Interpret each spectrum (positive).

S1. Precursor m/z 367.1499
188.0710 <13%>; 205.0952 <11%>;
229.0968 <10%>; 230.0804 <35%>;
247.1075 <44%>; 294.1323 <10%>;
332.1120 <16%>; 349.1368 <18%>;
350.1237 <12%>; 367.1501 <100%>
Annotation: Tentative: Tryptophan 2-C-mannoside (C17H22N2O7, [M+H]+), NC(Cc1c(C2OC(CO)C(O)C(O)C2O)[nH]c2ccccc12)C(=O)O, or a close isomer. It comes off at 0.6 min.

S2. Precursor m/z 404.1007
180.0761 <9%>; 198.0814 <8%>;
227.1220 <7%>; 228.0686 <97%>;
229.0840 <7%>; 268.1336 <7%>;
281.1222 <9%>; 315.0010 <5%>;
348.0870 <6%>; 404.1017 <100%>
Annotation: Unassigned. It comes off at 2.4 min.

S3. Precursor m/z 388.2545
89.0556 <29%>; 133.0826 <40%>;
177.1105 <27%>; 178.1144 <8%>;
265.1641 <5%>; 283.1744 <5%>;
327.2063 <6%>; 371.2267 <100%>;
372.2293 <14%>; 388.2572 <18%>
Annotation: Composition C16H38NO9+; not identified further. Another ion of the same compound would help confirm this. Confidence 0.91. It comes off at 2.4 min.

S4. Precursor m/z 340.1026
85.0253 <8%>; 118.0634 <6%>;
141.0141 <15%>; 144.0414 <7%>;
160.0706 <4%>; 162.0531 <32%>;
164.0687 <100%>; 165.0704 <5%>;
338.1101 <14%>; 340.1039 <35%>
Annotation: Ion C15H18NO8+, likely [M+H]+ of C15H17NO8; structure open. Confidence 0.93. It comes off at 2.4 min.

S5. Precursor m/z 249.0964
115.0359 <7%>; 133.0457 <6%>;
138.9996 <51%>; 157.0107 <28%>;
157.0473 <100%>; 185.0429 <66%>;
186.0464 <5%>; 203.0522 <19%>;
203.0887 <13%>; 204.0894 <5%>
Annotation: Ion C10H17O7+, likely [M+H]+ of C10H16O7; structure open. Likely class: Carboxylic acids and derivatives. Confidence 0.98. It comes off at 2.6 min.
Chance of each structure for C10H16O7 [M+H]+: 30% 5-ethoxy-3-ethoxycarbonyl-3-hydroxy-5-oxopentanoic acid, CCOC(=O)CC(O)(CC(=O)O)C(=O)OCC; 29% CCOC(=O)CC(O)(CC(=O)OCC)C(=O)O; 5% 2-ethoxy-2-(2-ethoxy-2-oxoethyl)butanedioic acid, CCOC(=O)CC(CC(=O)O)(OCC)C(=O)O; 36% not listed

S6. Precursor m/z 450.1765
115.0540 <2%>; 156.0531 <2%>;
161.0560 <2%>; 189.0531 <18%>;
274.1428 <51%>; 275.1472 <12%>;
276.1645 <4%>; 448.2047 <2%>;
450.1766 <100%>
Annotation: Ion C22H28NO9+, likely [M+H]+ of C22H27NO9; structure open. Confidence 0.93. It comes off at 2.9 min.
Chance of each structure for C22H27NO9 [M+H]+: 17% O=C(O)C1OC(Oc2cc(C=CC=CC(=O)N3CCCCC3)ccc2O)C(O)C(O)C1O; 6% O=C(O)C1OC(Oc2ccc(C=CC=CC(=O)N3CCCCC3)cc2O)C(O)C(O)C1O (in silico); 77% not listed

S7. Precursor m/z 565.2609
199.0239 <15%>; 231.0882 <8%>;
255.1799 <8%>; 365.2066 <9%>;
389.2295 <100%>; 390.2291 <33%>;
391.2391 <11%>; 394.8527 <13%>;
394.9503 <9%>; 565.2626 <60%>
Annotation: Composition C27H42NaO11+; not identified further. Confidence 0.93. It comes off at 2.9 min.

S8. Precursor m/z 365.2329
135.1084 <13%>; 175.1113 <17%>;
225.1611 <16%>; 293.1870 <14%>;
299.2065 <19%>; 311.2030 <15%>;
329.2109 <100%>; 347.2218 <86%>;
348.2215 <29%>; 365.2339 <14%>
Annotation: Composition C21H33O5+; not identified further. Confidence 0.99. It comes off at 3.0 min.
Chance of each structure for C21H32O5 [M+H]+: 11% Tetrahydrocortisone, CC12CCC(O)CC1CCC1C2C(=O)CC2(C)C1CCC2(O)C(=O)CO; 89% not listed

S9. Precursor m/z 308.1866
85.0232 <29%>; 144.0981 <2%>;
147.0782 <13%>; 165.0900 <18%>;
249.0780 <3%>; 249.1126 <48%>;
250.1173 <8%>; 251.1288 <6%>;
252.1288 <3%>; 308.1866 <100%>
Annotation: Composition C17H26NO4+; not identified further. Confidence 0.92. It comes off at 3.0 min.

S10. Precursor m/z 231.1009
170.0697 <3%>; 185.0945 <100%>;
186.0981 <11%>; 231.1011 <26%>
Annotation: Composition C14H15O3+; not identified further. Confidence 1.00. It comes off at 3.2 min.

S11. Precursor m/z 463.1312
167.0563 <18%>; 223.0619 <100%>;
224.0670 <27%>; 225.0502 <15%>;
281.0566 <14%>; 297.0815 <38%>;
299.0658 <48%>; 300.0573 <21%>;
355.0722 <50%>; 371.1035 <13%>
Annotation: Composition C23H22F3N2O3S+; not identified further. Confidence 0.93. It comes off at 5.1 min.

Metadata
Species: Homo sapiens
Instrument: maXis
Run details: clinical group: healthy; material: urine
Data set: DrugMetabolism
Repository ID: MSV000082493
